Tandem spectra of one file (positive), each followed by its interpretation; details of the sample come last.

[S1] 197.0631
faint (0-5%):
74.9312	133.9681	151.9790	164.0289 [C9H8OS+•]	165.0371 [C9H9OS+ loss of CH4O]	179.0528 [C10H11OS+ loss of H2O]	181.0633
moderate (5-20%):
135.0806 [C9H11O+ loss of CH2OS]
intense (20-100%):
180.0605 [C10H12OS+•]	197.0632 [precursor]
Assignment: Composition C10H13O2S+; not identified further. Observed at 1.9 min.

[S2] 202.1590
faint (0-5%):
128.0621	130.0735	144.0891	157.1013
moderate (5-20%):
117.0700 [C9H9+ loss of C5H11N]	185.1326 [C14H17+ loss of NH3]
intense (20-100%):
129.0699 [C10H9+ loss of C4H11N]	143.0857 [C11H11+ loss of C3H9N]	202.1591 [precursor]
Assignment: Composition C14H20N+; not identified further. Observed at 2.0 min.

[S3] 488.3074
moderate (5-20%):
86.0602	123.1174 [C9H15+]	149.8416	186.1129 [C9H16NO3+]
intense (20-100%):
83.0493 [C5H7O+]	87.0441 [C4H7O2+]	89.0597 [C4H9O2+]	101.0598 [C5H9O2+]	102.0919	133.0857 [C6H13O3+]
Assignment: Composition C21H46NO11+; not identified further. Observed at 2.0 min.

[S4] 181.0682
faint (0-5%):
56.9653	111.9684	119.0857 [C9H11+ loss of CH2OS]	129.0697 [C10H9+ loss of H4OS]	130.0781 [C10H10+•]	149.0425 [C9H9S+ loss of CH4O]
moderate (5-20%):
148.0343 [C9H8S+•]	163.0579 [C10H11S+ loss of H2O]
intense (20-100%):
164.0657 [C10H12S+•]	181.0684 [precursor]
Assignment: Composition C10H13OS+; not identified further. Observed at 2.4 min.

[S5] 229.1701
faint (0-5%):
69.0702 [C5H9+]	72.0809 [C4H10N+]	143.0858 [C11H11+ loss of C4H10N2]	148.0872	171.1166 [C13H15+ loss of C2H6N2]	186.0912	211.1890	213.1648
moderate (5-20%):
157.1016 [C12H13+ loss of C3H8N2]
intense (20-100%):
229.1702 [precursor]
Assignment: Composition C15H21N2+; not identified further. Observed at 2.6 min.

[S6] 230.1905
faint (0-5%):
69.0703 [C5H9+]	145.1015 [C11H13+ loss of C5H11N]	148.0871	158.1053	212.1081
moderate (5-20%):
143.0859 [C11H11+ loss of C5H13N]	213.1639 [C16H21+ loss of NH3]
intense (20-100%):
157.1014 [C12H13+ loss of C4H11N]	171.1171 [C13H15+ loss of C3H9N]	230.1913 [precursor]
Assignment: Composition C16H24N+; not identified further. Observed at 2.6 min.

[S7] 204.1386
faint (0-5%):
84.9598	162.0428	162.0909 [C10H12NO+ loss of C3H6]	187.1350
moderate (5-20%):
139.9823	176.1063 [C11H14NO+ loss of C2H4]	189.1151 [C12H15NO+•]
intense (20-100%):
175.0996 [C11H13NO+•]	186.1277 [C13H16N+ loss of H2O]	204.1387 [precursor]
Assignment: Composition C13H18NO+; not identified further. Observed at 2.7 min.

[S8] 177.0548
faint (0-5%):
121.0285 [C7H5O2+ loss of C3H4O]	150.0265	172.9529
moderate (5-20%):
58.0657	76.9282	88.0218	118.0869	119.0493 [C8H7O+ loss of C2H2O2]	153.9368
intense (20-100%):
149.0236 [C8H5O3+ loss of C2H4]
Assignment: Composition C10H9O3+; not identified further. Possibly formed in the source. Observed at 3.5 min.

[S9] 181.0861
moderate (5-20%):
56.9653	107.0857 [C8H11+ loss of C2H2O3]	111.9684	116.9722	167.0734
intense (20-100%):
111.0804 [C7H11O+ loss of C3H2O2]	135.0806 [C9H11O+ loss of CH2O2]	139.0759 [C8H11O2+ loss of C2H2O]	163.0756 [C10H11O2+ loss of H2O]	181.0867 [precursor]
Assignment: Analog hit: 3,4-dihydroxyphenylglycol | OCC(O)c1ccc(O)c(O)c1 | [M+H-H2O]+ | delta +28.0313 | +C2H4. That gives C10H13O3+. The formula is firmer than the structure. Observed at 4.0 min.

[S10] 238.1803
faint (0-5%):
57.0465	221.1162
moderate (5-20%):
80.9479	133.0863	133.9685	196.1121
intense (20-100%):
57.0704 [C4H9+]	89.0599	165.0913 [C10H13O2+ loss of C4H11N]	221.1548 [C14H21O2+ loss of NH3]
Assignment: Composition C14H24NO2+; not identified further. Observed at 4.3 min.

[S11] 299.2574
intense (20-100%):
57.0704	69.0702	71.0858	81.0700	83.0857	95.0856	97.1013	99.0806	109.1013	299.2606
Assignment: Unknown. Observed at 4.9 min.

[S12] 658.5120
moderate (5-20%):
73.0287 [C3H5O2+]	177.1126 [C8H17O4+]	307.1393 [C13H23O8+]	323.2161	336.4055	551.4886
intense (20-100%):
80.9482	89.0598 [C4H9O2+]	133.0860 [C6H13O3+]
Assignment: C33H72NO11+; most likely C33H68O11 as [M+NH4]+. No structure assigned. Class: Organooxygen compounds. Observed at 5.1 min.
Candidates for C33H68O11 [M+NH4]+, with the chance of each: C13-Alcohol-10-ethoxylate, CCCCCCCCCCCCCOCCOCCOCCOCCOCCOCCOCCOCCOCCOCCO (30%) | CC(C)CCCCCCCCCCOCCOCCOCCOCCOCCOCCOCCOCCOCCOCCO (4%) | something else (66%)

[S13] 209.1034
faint (0-5%):
84.9598	117.9595	151.0701
moderate (5-20%):
80.9481	82.9451	168.0769 [C7H10N3O2+ loss of C2H3N]
intense (20-100%):
150.0664 [C7H8N3O+ loss of C2H5NO]
Assignment: Composition C9H13N4O2+; not identified further. Another ion of the same compound would help confirm this. Observed at 7.1 min.

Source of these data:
Source given for the study: environmental samples
Acquired on: Q Exactive
Preparation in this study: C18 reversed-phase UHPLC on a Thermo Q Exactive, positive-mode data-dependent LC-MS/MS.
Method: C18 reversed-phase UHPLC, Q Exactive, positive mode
Project: EMP 500 Metabolomics
Keywords: EMP500, Earth Microbiome Project, Metabolomics
Repository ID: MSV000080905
